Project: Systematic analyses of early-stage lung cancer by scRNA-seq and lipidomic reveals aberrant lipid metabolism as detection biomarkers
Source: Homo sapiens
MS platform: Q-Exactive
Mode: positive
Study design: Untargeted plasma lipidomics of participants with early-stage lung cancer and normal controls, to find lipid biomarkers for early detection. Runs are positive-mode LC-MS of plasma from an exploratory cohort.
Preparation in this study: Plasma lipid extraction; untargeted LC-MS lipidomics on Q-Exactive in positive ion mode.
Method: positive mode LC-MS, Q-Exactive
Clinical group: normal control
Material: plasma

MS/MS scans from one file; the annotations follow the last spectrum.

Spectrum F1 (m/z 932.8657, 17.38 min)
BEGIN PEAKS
(633.5827;100) C41H77O4+
(95.0862;53) C7H11+
(605.5515;48) C39H73O4+
(81.0707;47) C6H9+
(83.0863;42) C6H11+
(69.0707;40) C5H9+
(631.5673;39) C41H75O4+
(603.5349;32) C39H71O4+
(109.1019;32) C8H13+
(67.0551;31) C5H7+
(634.5864;31)
(97.1019;28) C7H13+
(577.5204;24) C37H69O4+
(659.5981;24) C43H79O4+
(121.1016;22) C9H13+
(71.0863;21) C5H11+
(85.1020;16) C6H13+
(135.1172;14) C10H15+
END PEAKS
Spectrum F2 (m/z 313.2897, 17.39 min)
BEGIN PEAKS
(313.2904;100) C23H37+ precursor
(95.0863;38) C7H11+
(81.0707;33) C6H9+
(109.1018;31) C8H13+
(91.9317;27)
(107.0861;24) C8H11+
(203.1803;22) C15H23+
(135.1174;22) C10H15+
(121.1017;22) C9H13+
(149.1327;22) C11H17+
(257.2273;18) C19H29+
(163.1487;18) C12H19+
(147.1172;17) C11H15+
(231.2116;16) C17H27+
(133.1014;15) C10H13+
(161.1334;15) C12H17+
(189.1646;14) C14H21+
(123.1174;9) C9H15+
END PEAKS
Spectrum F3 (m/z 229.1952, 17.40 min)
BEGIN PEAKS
(229.1952;100) C17H25+ precursor
(95.0863;25) C7H11+
(106.0655;24)
(133.1019;21) C10H13+
(186.0587;17)
(147.1172;17) C11H15+
(81.0706;12) C6H9+
(188.0549;12)
(121.1016;12) C9H13+
(109.1016;11) C8H13+
(135.1170;10) C10H15+
(173.1326;10) C13H17+
(119.0859;10) C9H11+
(159.1171;9) C12H15+
(187.0599;9)
(105.0703;8) C8H9+
(145.1010;7) C11H13+
(67.0550;6) C5H7+
END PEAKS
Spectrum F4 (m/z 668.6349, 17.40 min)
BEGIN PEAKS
(369.3523;100) C27H45+
(147.1172;31) C11H15+
(161.1328;24) C12H17+
(95.0862;22) C7H11+
(109.1018;21) C8H13+
(135.1172;18) C10H15+
(370.3556;17)
(81.0707;16) C6H9+
(149.1328;11) C11H17+
(83.0864;10) C6H11+
(175.1485;10) C13H19+
(69.0707;9) C5H9+
(133.1016;9) C10H13+
(121.1017;8) C9H13+
(123.1172;8) C9H15+
(97.1019;7) C7H13+
(107.0863;7) C8H11+
(243.2110;7) C18H27+
END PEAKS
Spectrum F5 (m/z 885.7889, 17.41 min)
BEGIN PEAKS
(885.7894;100) C55H106NaO6+ precursor
(71.0864;15) C5H11+
(95.0862;13) C7H11+
(91.9311;12)
(85.1020;9) C6H13+
(579.5380;8)
(109.1019;8) C8H13+
(81.0708;7) C6H9+
(601.5140;4)
(83.0863;3) C6H11+
(123.1176;3) C9H15+
(67.0551;3) C5H7+
(629.5472;2) C39H74NaO4+
(97.1016;2) C7H13+
(607.5656;2)
(184.0750;2)
(837.9360;2)
(279.9177;2)
END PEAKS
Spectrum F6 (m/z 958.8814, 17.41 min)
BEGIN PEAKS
(659.5978;100) C43H79O4+
(81.0707;80) C6H9+
(661.6135;77) C43H81O4+
(95.0862;72) C7H11+
(601.5212;63) C39H69O4+
(67.0551;51) C5H7+
(109.1019;40) C8H13+
(83.0863;38) C6H11+
(69.0708;37) C5H9+
(603.5363;27) C39H71O4+
(97.1019;24) C7H13+
(660.6026;24)
(71.0864;23) C5H11+
(135.1171;22) C10H15+
(121.1019;22) C9H13+
(93.0706;21) C7H9+
(91.9291;20)
(123.1174;17) C9H15+
END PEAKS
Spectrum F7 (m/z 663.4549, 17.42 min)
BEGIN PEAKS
(495.2668;100) C30H40O4P+
(439.2041;53) C26H32O4P+
(607.3929;43) C38H56O4P+
(663.4537;42) C42H64O4P+ precursor
(327.0787;39) C18H16O4P+
(91.9312;34)
(383.1412;28) C22H24O4P+
(551.3282;26) C34H48O4P+
(57.0708;26)
(496.2702;17)
(136.0622;10)
(440.2078;10)
(608.4017;7)
(109.1025;5)
(608.8122;5)
(474.9781;5)
(620.3347;5)
(73.0288;5)
END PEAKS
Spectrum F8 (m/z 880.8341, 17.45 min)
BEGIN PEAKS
(579.5356;100) C37H71O4+
(607.5671;54) C39H75O4+
(71.0864;35) C5H11+
(95.0862;33) C7H11+
(580.5390;25)
(85.1019;22) C6H13+
(81.0707;21) C6H9+
(109.1018;17) C8H13+
(83.0863;13) C6H11+
(67.0551;13) C5H7+
(608.5714;12)
(97.1019;11) C7H13+
(69.0708;9) C5H9+
(123.1171;7) C9H15+
(111.1174;4) C8H15+
(267.2683;4) C18H35O+
END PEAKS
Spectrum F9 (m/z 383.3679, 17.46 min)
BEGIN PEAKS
(383.3694;100) C28H47+ precursor
(81.0706;93) C6H9+
(95.0862;63) C7H11+
(103.0760;54)
(147.1169;40) C11H15+
(109.1015;40) C8H13+
(161.1328;40) C12H17+
(135.1175;31) C10H15+
(107.0861;27) C8H11+
(97.1018;24) C7H13+
(93.0705;24) C7H9+
(149.1329;24) C11H17+
(69.0707;23) C5H9+
(121.1018;21) C9H13+
(133.1012;20) C10H13+
(83.0864;20) C6H11+
(175.1485;19) C13H19+
(71.0863;18) C5H11+
END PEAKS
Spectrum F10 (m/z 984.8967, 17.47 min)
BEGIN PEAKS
(687.6288;100) C45H83O4+
(81.0707;77) C6H9+
(599.5045;62) C39H67O4+
(95.0863;55) C7H11+
(91.9315;43)
(688.6378;36)
(69.0707;30) C5H9+
(109.1016;29) C8H13+
(685.6140;24) C45H81O4+
(71.0863;22) C5H11+
(93.0705;20) C7H9+
(79.0550;20) C6H7+
(83.0863;18) C6H11+
(97.1020;12) C7H13+
(102.1284;12)
(968.8644;11) C62H114NO6+
(600.5084;11)
(984.8972;11) C63H118NO6+ precursor
END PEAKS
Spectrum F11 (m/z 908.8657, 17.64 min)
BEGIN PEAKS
(607.5670;100) C39H75O4+
(95.0862;26) C7H11+
(71.0864;25) C5H11+
(608.5705;24)
(81.0707;15) C6H9+
(85.1020;15) C6H13+
(109.1018;12) C8H13+
(97.1019;9) C7H13+
(83.0862;9) C6H11+
(67.0551;9) C5H7+
(123.1172;7) C9H15+
(69.0707;7) C5H9+
(111.1174;5) C8H15+
(102.1283;5) C6H16N+
(88.1130;4) C5H14N+
END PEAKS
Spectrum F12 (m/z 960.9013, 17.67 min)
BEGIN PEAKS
(661.6137;100) C43H81O4+
(603.5367;59) C39H71O4+
(91.9301;54)
(95.0862;52) C7H11+
(81.0707;51) C6H9+
(67.0551;40) C5H7+
(83.0863;34) C6H11+
(662.6130;30) C42H80NO4+
(109.1017;29) C8H13+
(88.1129;29)
(69.0707;28) C5H9+
(97.1018;25) C7H13+
(102.1284;23)
(71.0863;23) C5H11+
(687.6255;20)
(85.1018;13) C6H13+
(79.0550;10) C6H7+
(663.6281;9) C43H83O4+
END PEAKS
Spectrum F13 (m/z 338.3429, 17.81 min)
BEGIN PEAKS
(338.3421;100) C22H44NO+ precursor
(60.0817;47) C3H10N+
(69.0708;46) C5H9+
(83.0862;44) C6H11+
(59.0613;41)
(97.1018;35) C7H13+
(57.0708;34) C4H9+
(95.0862;27) C7H11+
(321.3160;25) C22H41O+
(71.0863;23) C5H11+
(81.0707;21) C6H9+
(121.1018;20) C9H13+
(91.9296;15)
(55.0551;11) C4H7+
(109.1016;9) C8H13+
(114.0922;9) C6H12NO+
(111.1175;9) C8H15+
(303.3055;9) C22H39+
END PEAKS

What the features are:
F1 (932.8657): Lipid: TG 56:2 (C59H110O6, [M+NH4]+).
F2 (313.2897): Ion formula C23H37+; adduct and structure open.
F3 (229.1952): Ion formula C17H25+; adduct and structure open.
F4 (668.6349): CE 18:1, C45H78O2, [M+NH4]+; cholesteryl ester by its class-specific fragments.
F5 (885.7889): Ion C55H106NaO6+, likely [M+Na]+ of C55H106O6; structure open. Class: Glycerolipids.
F6 (958.8814): Ion formula C61H116NO6+; adduct and structure open. Class: Glycerolipids.
F7 (663.4549): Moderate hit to Tris(2,4-di-tert-butylphenyl)phosphate, c1cc(C(C)(C)C)cc(C(C)(C)C)c1OP(=O)(Oc1ccc(C(C)(C)C)cc1C(C)(C)C)Oc1ccc(C(C)(C)C)cc1C(C)(C)C; C42H63O4P as [M+H]+. The formula is firmer than the structure. Class: Organic phosphoric acids and derivatives.
F8 (880.8341): [M+NH4]+ of TG 52:0, C55H106O6 (rule-based lipid annotation).
F9 (383.3679): Ion formula C28H47+; adduct and structure open. Class: Steroids and steroid derivatives.
Chance of each structure: Campesterol, CC(C)C(C)CCC(C)C1CCC2C3CC=C4CC(O)CCC4(C)C3CCC12C as [M+H-H2O]+ (0.26) | 6alpha-hydroxycampestanol, CC(C)C(C)CCC(C)C1CCC2C3CC(O)C4CC(O)CCC4(C)C3CCC12C as [M+H-2H2O]+ (0.04) | none of these (0.70)
F10 (984.8967): Ion formula C63H118NO6+; adduct and structure open. Class: Glycerolipids.
F11 (908.8657): [M+NH4]+ of TG 54:0, C57H110O6 (rule-based lipid annotation). Sum composition; the individual chains are not resolved.
F12 (960.9013): Ion formula C61H118NO6+; adduct and structure open. Class: Glycerolipids.
F13 (338.3429): Ion C22H44NO+, likely [M+H]+ of C22H43NO; structure open.
